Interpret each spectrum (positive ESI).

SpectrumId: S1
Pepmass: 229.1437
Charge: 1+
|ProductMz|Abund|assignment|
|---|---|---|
|55.019|220|C3H3O+ (loss of C9H18O3)|
|55.055|190|C4H7+ (loss of C8H14O4)|
|56.966|96||
|57.034|74|C3H5O+ (loss of C9H16O3)|
|67.055|517|C5H7+ (loss of C7H14O4)|
|69.071|221|C5H9+ (loss of C7H12O4)|
|79.055|155|C6H7+ (loss of C6H14O4)|
|81.071|948|C6H9+ (loss of C6H12O4)|
|83.050|60|C5H7O+ (loss of C7H14O3)|
|83.086|154|C6H11+ (loss of C6H10O4)|
|85.065|72|C5H9O+ (loss of C7H12O3)|
|91.055|157|C7H7+ (loss of C5H14O4)|
|93.070|160|C7H9+ (loss of C5H12O4)|
|95.086|262|C7H11+ (loss of C5H10O4)|
|97.065|111|C6H9O+ (loss of C6H12O3)|
|105.070|475|C8H9+ (loss of C4H12O4)|
|107.086|204|C8H11+ (loss of C4H10O4)|
|109.065|67|C7H9O+ (loss of C5H12O3)|
|109.102|184|C8H13+ (loss of C4H8O4)|
|119.086|378|C9H11+ (loss of C3H10O4)|
|121.102|311|C9H13+ (loss of C3H8O4)|
|123.117|424|C9H15+ (loss of C3H6O4)|
|127.076|66|C7H11O2+ (loss of C5H10O2)|
|133.102|60|C10H13+ (loss of C2H8O4)|
|147.117|1000|C11H15+ (loss of CH6O4)|
|165.127|555|C11H17O+ (loss of CH2O2 + H2O)|
|183.138|119|C11H19O2+ (loss of CH2O2)|
|229.143|148|precursor|
Call: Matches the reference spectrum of FA 12:2;O2: C12H20O4, ion [M+H]+. Compound class: fatty acid. Energy setting: 27.5.

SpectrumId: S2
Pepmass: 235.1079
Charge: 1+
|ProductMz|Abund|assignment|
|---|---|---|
|88.040|61|C3H6NO2+ (loss of C9H9NO)|
|96.045|237|C5H6NO+ (loss of C7H9NO2)|
|130.065|631|C9H8N+ (loss of C3H7NO3)|
|132.045|363|C8H6NO+ (loss of C4H9NO2)|
|147.044|56|C9H7O2+ (loss of C3H8N2O)|
|148.076|62|C9H10NO+ (loss of C3H5NO2)|
|157.076|45|C10H9N2+ (loss of C2H6O3)|
|158.060|598|C10H8NO+ (loss of C2H7NO2)|
|171.092|301|C11H11N2+ (loss of CH2O2 + H2O)|
|186.055|40|C11H8NO2+ (loss of CH7NO)|
|189.102|1000|C11H13N2O+ (loss of CH2O2)|
|199.087|55|C12H11N2O+ (loss of 2 H2O)|
|204.067|39||
|217.097|822|C12H13N2O2+ (loss of H2O)|
|235.108|336|precursor|
Call: Likely formula C12H14N2O3 ([M+H]+, ion C12H15N2O3+). Energy setting: 27.5.
Structure candidates for C12H14N2O3 [M+H]+, most likely first: CN1C(C(=O)O)CC2(O)c3ccccc3NC12 (18%); CNC(CC1C(=O)Nc2ccccc21)C(=O)O (in silico) (5%); none of these (77%)

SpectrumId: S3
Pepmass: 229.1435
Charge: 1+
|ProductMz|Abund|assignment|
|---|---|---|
|55.019|100|C3H3O+ (loss of C9H18O3)|
|55.055|107|C4H7+ (loss of C8H14O4)|
|67.055|336|C5H7+ (loss of C7H14O4)|
|69.071|141|C5H9+ (loss of C7H12O4)|
|79.055|120|C6H7+ (loss of C6H14O4)|
|81.071|779|C6H9+ (loss of C6H12O4)|
|83.050|69|C5H7O+ (loss of C7H14O3)|
|83.086|98|C6H11+ (loss of C6H10O4)|
|85.065|51|C5H9O+ (loss of C7H12O3)|
|91.055|257|C7H7+ (loss of C5H14O4)|
|93.071|111|C7H9+ (loss of C5H12O4)|
|95.086|144|C7H11+ (loss of C5H10O4)|
|97.065|53|C6H9O+ (loss of C6H12O3)|
|105.070|362|C8H9+ (loss of C4H12O4)|
|107.086|114|C8H11+ (loss of C4H10O4)|
|109.066|61|C7H9O+ (loss of C5H12O3)|
|109.102|60|C8H13+ (loss of C4H8O4)|
|119.086|296|C9H11+ (loss of C3H10O4)|
|121.101|221|C9H13+ (loss of C3H8O4)|
|123.117|327|C9H15+ (loss of C3H6O4)|
|133.101|55|C10H13+ (loss of C2H8O4)|
|147.117|1000|C11H15+ (loss of CH6O4)|
|157.101|111|C12H13+ (loss of H8O4)|
|165.128|533|C11H17O+ (loss of CH2O2 + H2O)|
|175.113|119|C12H15O+ (loss of 3 H2O)|
|183.138|57|C11H19O2+ (loss of CH2O2)|
|193.122|97|C12H17O2+ (loss of 2 H2O)|
|229.143|426|precursor|
Call: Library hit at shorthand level: FA 12:2;O2 | C12H20O4 | [M+H]+. The places of the oxygens and of any double bond are not determined. Belongs to fatty acid. Energy setting: 27.5.

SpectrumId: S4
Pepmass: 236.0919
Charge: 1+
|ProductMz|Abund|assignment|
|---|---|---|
|98.976|36||
|155.047|70||
|162.055|132|C9H8NO2+ (loss of C3H6O2)|
|190.086|108|C11H12NO2+ (loss of CH2O2)|
|218.081|1000|C12H12NO3+ (loss of H2O)|
|236.092|972|precursor|
Call: Likely formula C12H13NO4 ([M+H]+, ion C12H14NO4+). Energy setting: 27.5.

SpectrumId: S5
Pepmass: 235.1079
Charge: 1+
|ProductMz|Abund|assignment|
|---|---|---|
|56.966|51||
|88.040|97|C3H6NO2+ (loss of C9H9NO)|
|96.045|254|C5H6NO+ (loss of C7H9NO2)|
|98.976|54||
|130.065|599|C9H8N+ (loss of C3H7NO3)|
|132.045|314|C8H6NO+ (loss of C4H9NO2)|
|147.044|99|C9H7O2+ (loss of C3H8N2O)|
|148.076|87|C9H10NO+ (loss of C3H5NO2)|
|155.047|55||
|158.060|542|C10H8NO+ (loss of C2H7NO2)|
|171.092|185|C11H11N2+ (loss of CH2O2 + H2O)|
|189.102|1000|C11H13N2O+ (loss of CH2O2)|
|217.098|54|C12H13N2O2+ (loss of H2O)|
|235.108|332|precursor|
Call: Likely formula C12H14N2O3 ([M+H]+, ion C12H15N2O3+). Energy setting: 27.5.
Structure candidates for C12H14N2O3 [M+H]+, most likely first: CN1C(C(=O)O)CC2(O)c3ccccc3NC12 (18%); CNC(CC1C(=O)Nc2ccccc21)C(=O)O (in silico) (5%); none of these (77%)

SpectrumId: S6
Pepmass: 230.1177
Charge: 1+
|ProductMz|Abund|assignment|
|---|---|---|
|58.066|122|C3H8N+ (loss of C11H8O2)|
|79.055|226|C6H7+ (loss of C8H9NO2)|
|81.071|1000|C6H9+ (loss of C8H7NO2)|
|86.061|52|C4H8NO+ (loss of C10H8O)|
|98.061|66|C5H8NO+ (loss of C9H8O)|
|123.044|79|C7H7O2+ (loss of C7H9N)|
|132.045|87|C8H6NO+ (loss of C6H10O)|
|135.045|36||
|150.055|308|C8H8NO2+ (loss of C6H8)|
|162.055|45|C9H8NO2+ (loss of C5H8)|
|170.060|33||
|183.067|43||
|184.076|38||
|184.112|32||
|188.071|45|C11H10NO2+ (loss of C3H6)|
|194.082|40||
|200.071|226|C12H10NO2+ (loss of C2H6)|
|201.078|78||
|202.087|33||
|212.108|65|C14H14NO+ (loss of H2O)|
|214.087|31||
|230.118|774|precursor|
Call: Composition C14H16NO2+; not identified further. Energy setting: 27.5.

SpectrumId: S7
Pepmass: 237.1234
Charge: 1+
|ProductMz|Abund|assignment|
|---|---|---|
|120.081|1000|C8H10N+ (loss of C4H7NO3)|
|166.086|806|C9H12NO2+ (loss of C3H5NO)|
|191.118|48|C11H15N2O+ (loss of CH2O2)|
|237.124|87|precursor|
Call: Likely formula C12H16N2O3 ([M+H]+, ion C12H17N2O3+). Class: Carboxylic acids and derivatives. Energy setting: 27.5.
Structure candidates for C12H16N2O3 [M+H]+, most likely first: Ala-phe, CC(N)C(=O)NC(Cc1ccccc1)C(=O)O (31%); none of these (69%)

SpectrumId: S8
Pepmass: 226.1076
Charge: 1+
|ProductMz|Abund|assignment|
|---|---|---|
|91.055|276|C7H7+ (loss of C4H9NO4)|
|119.050|182|C8H7O+ (loss of C3H9NO3)|
|137.060|1000|C8H9O2+ (loss of C3H7NO2)|
|226.108|79|precursor|
Call: Composition C11H16NO4+; not identified further. Class: Phenols. Energy setting: 27.5.

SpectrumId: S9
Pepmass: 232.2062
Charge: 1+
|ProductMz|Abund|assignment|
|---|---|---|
|57.071|35|C4H9+ (loss of C12H17N)|
|118.066|75|C8H8N+ (loss of C8H18)|
|132.081|29|C9H10N+ (loss of C7H16)|
|146.096|27|C10H12N+ (loss of C6H14)|
|176.144|651|C12H18N+ (loss of C4H8)|
|232.206|1000|precursor|
Call: Composition C16H26N+; not identified further. Energy setting: 27.5.

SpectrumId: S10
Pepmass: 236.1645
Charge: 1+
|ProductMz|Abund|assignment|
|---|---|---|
|55.055|69|C4H7+ (loss of C10H15NO2)|
|56.050|35|C3H6N+ (loss of C11H16O2)|
|57.071|126|C4H9+ (loss of C10H13NO2)|
|81.071|100|C6H9+ (loss of C8H13NO2)|
|83.086|47|C6H11+ (loss of C8H11NO2)|
|93.070|79|C7H9+ (loss of C7H13NO2)|
|95.086|36|C7H11+ (loss of C7H11NO2)|
|104.071|56|C4H10NO2+ (loss of C10H12)|
|105.070|37|C8H9+ (loss of C6H13NO2)|
|107.086|41|C8H11+ (loss of C6H11NO2)|
|109.065|43|C7H9O+ (loss of C7H13NO)|
|120.081|122|C8H10N+ (loss of C6H12O2)|
|134.097|90|C9H12N+ (loss of C5H10O2)|
|148.076|62|C9H10NO+ (loss of C5H12O)|
|148.112|37|C10H14N+ (loss of C4H8O2)|
|149.120|37||
|161.120|49||
|162.092|160|C10H12NO+ (loss of C4H10O)|
|163.099|270|C10H13NO+•|
|166.086|166|C9H12NO2+ (loss of C5H10)|
|176.144|728|C12H18N+ (loss of C2H4O2)|
|178.123|38|C11H16NO+ (loss of C3H6O)|
|188.106|37||
|190.159|43|C13H20N+ (loss of CH2O2)|
|191.167|205|C13H21N+•|
|204.138|103|C13H18NO+ (loss of CH4O)|
|219.162|87|C14H21NO+•|
|236.165|1000|precursor|
Call: Likely formula C14H21NO2 ([M+H]+, ion C14H22NO2+). Energy setting: 27.5.

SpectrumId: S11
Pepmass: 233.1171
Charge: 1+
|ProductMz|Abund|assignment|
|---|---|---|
|55.019|46|C3H3O+ (loss of C11H14O2)|
|67.055|32||
|69.071|159|C5H9+ (loss of C9H8O3)|
|79.055|173|C6H7+ (loss of C8H10O3)|
|91.055|227|C7H7+ (loss of C7H10O3)|
|97.065|1000|C6H9O+ (loss of C8H8O2)|
|119.049|138|C8H7O+ (loss of C6H10O2)|
|137.060|653|C8H9O2+ (loss of C6H8O)|
|147.044|58|C9H7O2+ (loss of C5H10O)|
|149.060|42|C9H9O2+ (loss of C5H8O)|
|163.039|78|C9H7O3+ (loss of C5H10)|
|189.091|80|C12H13O2+ (loss of C2H4O)|
|233.117|482|precursor|
Call: Composition C14H17O3+; not identified further. Energy setting: 27.5.

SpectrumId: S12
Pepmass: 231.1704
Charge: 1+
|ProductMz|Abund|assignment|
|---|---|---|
|55.055|99|C4H7+ (loss of C7H16N2O3)|
|72.082|1000|C4H10N+ (loss of C7H13NO3)|
|86.097|51|C5H12N+ (loss of C6H11NO3)|
|132.102|33||
|231.171|50|precursor|
Call: Likely formula C11H22N2O3 ([M+H]+, ion C11H23N2O3+). Class: Carboxylic acids and derivatives. Energy setting: 27.5.
Structure candidates for C11H22N2O3 [M+H]+, most likely first: Valylleucine, CC(C)CC(NC(=O)C(N)C(C)C)C(=O)O (8%); ValylIsoleucine, CCC(C)C(NC(=O)C(N)C(C)C)C(=O)O (5%); none of these (87%)

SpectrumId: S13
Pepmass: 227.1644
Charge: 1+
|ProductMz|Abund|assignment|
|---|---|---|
|55.055|247|C4H7+ (loss of C9H16O3)|
|56.966|278||
|69.034|238|C4H5O+ (loss of C9H18O2)|
|69.071|246|C5H9+ (loss of C8H14O3)|
|71.050|252|C4H7O+ (loss of C9H16O2)|
|81.071|250|C6H9+ (loss of C7H14O3)|
|83.050|201|C5H7O+ (loss of C8H16O2)|
|93.071|333|C7H9+ (loss of C6H14O3)|
|95.050|1000|C6H7O+ (loss of C7H16O2)|
|95.086|245|C7H11+ (loss of C6H12O3)|
|97.065|236|C6H9O+ (loss of C7H14O2)|
|99.081|307|C6H11O+ (loss of C7H12O2)|
|100.113|253||
|107.086|379|C8H11+ (loss of C5H12O3)|
|121.102|373|C9H13+ (loss of C4H10O3)|
|125.096|739|C8H13O+ (loss of C5H10O2)|
|133.102|435|C10H13+ (loss of C3H10O3)|
|140.002|295||
|149.096|280|C10H13O+ (loss of C3H10O2)|
|153.091|478|C9H13O2+ (loss of C4H10O)|
|158.013|311||
|161.030|210||
|173.133|204|C13H17+ (loss of 3 H2O)|
|191.143|264|C13H19O+ (loss of 2 H2O)|
|204.018|514||
|209.153|462|C13H21O2+ (loss of H2O)|
|222.029|435||
|227.163|563|precursor|
Call: Likely formula C13H22O3 ([M+H]+, ion C13H23O3+). Energy setting: 27.5.

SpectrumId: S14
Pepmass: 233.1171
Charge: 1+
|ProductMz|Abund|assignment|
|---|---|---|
|55.019|39||
|69.071|114|C5H9+ (loss of C9H8O3)|
|79.055|141|C6H7+ (loss of C8H10O3)|
|91.055|159|C7H7+ (loss of C7H10O3)|
|97.065|1000|C6H9O+ (loss of C8H8O2)|
|119.050|93|C8H7O+ (loss of C6H10O2)|
|137.060|513|C8H9O2+ (loss of C6H8O)|
|147.044|76|C9H7O2+ (loss of C5H10O)|
|189.091|76|C12H13O2+ (loss of C2H4O)|
|233.117|277|precursor|
Call: Composition C14H17O3+; not identified further. Energy setting: 27.5.

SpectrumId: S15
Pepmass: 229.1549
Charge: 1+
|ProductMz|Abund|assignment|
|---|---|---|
|55.019|14|C3H3O+ (loss of C8H18N2O2)|
|56.966|19||
|58.066|46|C3H8N+ (loss of C8H13NO3)|
|59.074|12||
|60.082|54|C3H10N+ (loss of C8H11NO3)|
|70.066|277|C4H8N+ (loss of C7H13NO3)|
|84.045|10||
|84.081|9||
|96.081|14|C6H10N+ (loss of C5H11NO3)|
|98.976|20||
|101.009|43||
|114.055|32|C5H8NO2+ (loss of C6H13NO)|
|114.092|16|C6H12NO+ (loss of C5H9NO2)|
|116.071|10||
|119.019|61||
|124.076|30|C7H10NO+ (loss of C4H11NO2)|
|131.019|11||
|133.035|9||
|137.029|9||
|142.086|278|C7H12NO2+ (loss of C4H9NO)|
|168.999|9||
|169.033|11||
|170.081|18|C8H12NO3+ (loss of C3H9N)|
|187.009|25||
|215.004|15||
|229.155|1000|precursor|
Call: Composition C11H21N2O3+; not identified further. Class: Carboxylic acids and derivatives. Energy setting: 27.5.
Structure candidates for C11H20N2O3 [M]+, most likely first: Tmap, CC(C(=O)N1CCCC1C(=O)[O-])[N+](C)(C)C (30%); none of these (70%)

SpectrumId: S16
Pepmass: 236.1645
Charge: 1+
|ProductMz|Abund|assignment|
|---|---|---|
|103.055|110|C8H7+ (loss of C6H15NO2)|
|117.070|101|C9H9+ (loss of C5H13NO2)|
|123.044|46|C7H7O2+ (loss of C7H15N)|
|131.049|363||
|137.060|67|C8H9O2+ (loss of C6H13N)|
|145.065|192||
|149.060|1000|C9H9O2+ (loss of C5H13N)|
|159.081|44|C11H11O+ (loss of C3H11NO)|
|163.076|337|C10H11O2+ (loss of C4H11N)|
|219.138|528|C14H19O2+ (loss of NH3)|
|236.165|754|precursor|
Call: Composition C14H22NO2+; not identified further. Class: Tetrahydroisoquinolines. Energy setting: 27.5.

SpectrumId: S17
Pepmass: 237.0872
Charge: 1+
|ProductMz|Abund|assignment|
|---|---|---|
|55.019|58||
|56.966|46||
|74.024|80|C2H4NO2+ (loss of C9H9NO2)|
|84.045|127||
|91.055|46|C7H7+ (loss of C4H6N2O4)|
|94.066|396|C6H8N+ (loss of C5H5NO4)|
|99.008|111|C4H3O3+ (loss of C7H10N2O)|
|104.050|74|C7H6N+ (loss of C4H7NO4)|
|118.065|431|C8H8N+ (loss of C3H5NO4)|
|120.045|170|C7H6NO+ (piece *c1ccccc1NC=O)|
|120.081|369||
|130.050|45||
|132.045|118|C8H6NO+ (loss of C3H7NO3)|
|136.076|670|C8H10NO+ (loss of C3H3NO3)|
|146.060|1000|C9H8NO+ (loss of C2H5NO3)|
|148.040|52|C8H6NO2+ (piece *C(=O)c1ccccc1NC=O)|
|150.055|215|C8H8NO2+ (piece *C(=O)c1ccccc1NC=O)|
|164.071|190|C9H10NO2+ (piece *CC(=O)c1ccccc1NC=O)|
|169.032|67||
|174.055|513|C10H8NO2+ (loss of CH5NO2)|
|188.057|32||
|192.066|477|C10H10NO3+ (loss of CH3NO)|
|202.050|193|C11H8NO3+ (loss of H2O + NH3)|
|214.039|57||
|219.085|31||
|220.061|249|C11H10NO4+ (loss of NH3)|
|232.050|54||
|237.087|119|precursor|
Call: Level 2: Formylkynurenine | C11H12N2O4 | [M+H]+ | NC(CC(=O)c1ccccc1NC=O)C(=O)O. Compound class: Organic oxygen compounds / Organooxygen compounds. Energy setting: 27.5.

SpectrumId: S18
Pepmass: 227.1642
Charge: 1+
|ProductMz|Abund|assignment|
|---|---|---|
|55.055|237|C4H7+ (loss of C9H16O3)|
|69.034|215|C4H5O+ (loss of C9H18O2)|
|69.071|262|C5H9+ (loss of C8H14O3)|
|71.050|272|C4H7O+ (loss of C9H16O2)|
|81.071|325|C6H9+ (loss of C7H14O3)|
|93.071|392|C7H9+ (loss of C6H14O3)|
|95.050|1000|C6H7O+ (loss of C7H16O2)|
|95.086|305|C7H11+ (loss of C6H12O3)|
|97.065|241|C6H9O+ (loss of C7H14O2)|
|99.081|404|C6H11O+ (loss of C7H12O2)|
|100.113|216||
|105.070|216|C8H9+ (loss of C5H14O3)|
|107.086|472|C8H11+ (loss of C5H12O3)|
|109.065|248|C7H9O+ (loss of C6H14O2)|
|121.102|396|C9H13+ (loss of C4H10O3)|
|125.096|634|C8H13O+ (loss of C5H10O2)|
|133.101|511|C10H13+ (loss of C3H10O3)|
|140.002|212||
|147.117|210|C11H15+ (loss of C2H8O3)|
|149.096|279|C10H13O+ (loss of C3H10O2)|
|149.133|279|C11H17+ (loss of C2H6O3)|
|153.091|528|C9H13O2+ (loss of C4H10O)|
|173.133|285|C13H17+ (loss of 3 H2O)|
|191.143|348|C13H19O+ (loss of 2 H2O)|
|204.018|405||
|209.153|485|C13H21O2+ (loss of H2O)|
|222.029|251||
|227.164|649|precursor|
Call: Composition C13H23O3+; not identified further. Energy setting: 27.5.

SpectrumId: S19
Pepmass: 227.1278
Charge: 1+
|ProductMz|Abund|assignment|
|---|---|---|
|55.019|54|C3H3O+ (loss of C9H16O3)|
|55.055|126|C4H7+ (loss of C8H12O4)|
|67.055|167|C5H7+ (loss of C7H12O4)|
|69.071|81|C5H9+ (loss of C7H10O4)|
|69.947|43||
|79.055|249|C6H7+ (loss of C6H12O4)|
|81.071|193|C6H9+ (loss of C6H10O4)|
|83.050|41|C5H7O+ (loss of C7H12O3)|
|83.086|109||
|91.055|82|C7H7+ (loss of C5H12O4)|
|93.070|364|C7H9+ (loss of C5H10O4)|
|95.050|56|C6H7O+ (loss of C6H12O3)|
|95.086|421|C7H11+ (loss of C5H8O4)|
|99.045|55|C5H7O2+ (loss of C7H12O2)|
|100.113|45||
|105.070|70|C8H9+ (loss of C4H10O4)|
|107.050|108|C7H7O+ (loss of C5H12O3)|
|107.086|245|C8H11+ (loss of C4H8O4)|
|117.070|88|C9H9+ (loss of C3H10O4)|
|119.086|82|C9H11+ (loss of C3H8O4)|
|121.065|86|C8H9O+ (loss of C4H10O3)|
|121.101|138|C9H13+ (loss of C3H6O4)|
|135.117|445|C10H15+ (loss of C2H4O4)|
|145.101|272|C11H13+ (loss of CH6O4)|
|163.112|680|C11H15O+ (loss of CH2O2 + H2O)|
|167.070|143|C9H11O3+ (loss of C3H8O)|
|181.122|164|C11H17O2+ (loss of CH2O2)|
|227.128|1000|precursor|
Call: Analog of Dihydroactinidiolide (CC1(C)CCCC2(C)OC(=O)C=C12); mass difference +46.0055, +CH2O2. That gives C12H18O4 ([M+H]+). The formula is firmer than the structure. Energy setting: 27.5.

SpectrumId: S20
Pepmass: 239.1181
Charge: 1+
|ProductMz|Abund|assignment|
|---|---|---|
|58.066|7||
|91.055|17|C7H7+ (loss of C8H8N2O)|
|130.065|11|C9H8N+ (loss of C6H7NO)|
|165.070|9|C13H9+ (loss of C2H6N2O)|
|167.073|10||
|168.081|11|C12H10N+ (loss of C3H5NO)|
|180.081|27|C13H10N+ (loss of C2H5NO)|
|181.076|14|C12H9N2+ (loss of C3H6O)|
|182.097|9|C13H12N+ (loss of C2H3NO)|
|193.076|9|C13H9N2+ (loss of C2H6O)|
|193.091|22||
|194.084|24|C13H10N2+•|
|194.097|24|C14H12N+ (loss of CH3NO)|
|195.090|9||
|196.076|8|C13H10NO+ (loss of C2H5N)|
|199.087|9|C12H11N2O+ (loss of C3H4)|
|204.081|8|C15H10N+ (loss of H2O + NH3)|
|206.082|8||
|207.092|75|C14H11N2+ (loss of CH4O)|
|210.078|16||
|210.092|21|C14H12NO+ (loss of CH3N)|
|220.100|14||
|221.107|200|C15H13N2+ (loss of H2O)|
|222.115|96|C15H14N2+•|
|223.087|9|C14H11N2O+ (loss of CH4)|
|224.095|36|C14H12N2O+•|
|237.102|49||
|239.118|1000|precursor|
Call: Likely formula C15H14N2O ([M+H]+, ion C15H15N2O+). Energy setting: 27.5.

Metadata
Source given for the study: Erythrina variegata
Instrument: Q Exactive
Data set: Reference metabolome of Erythrina variegata, several tissues, redundant spectra removed
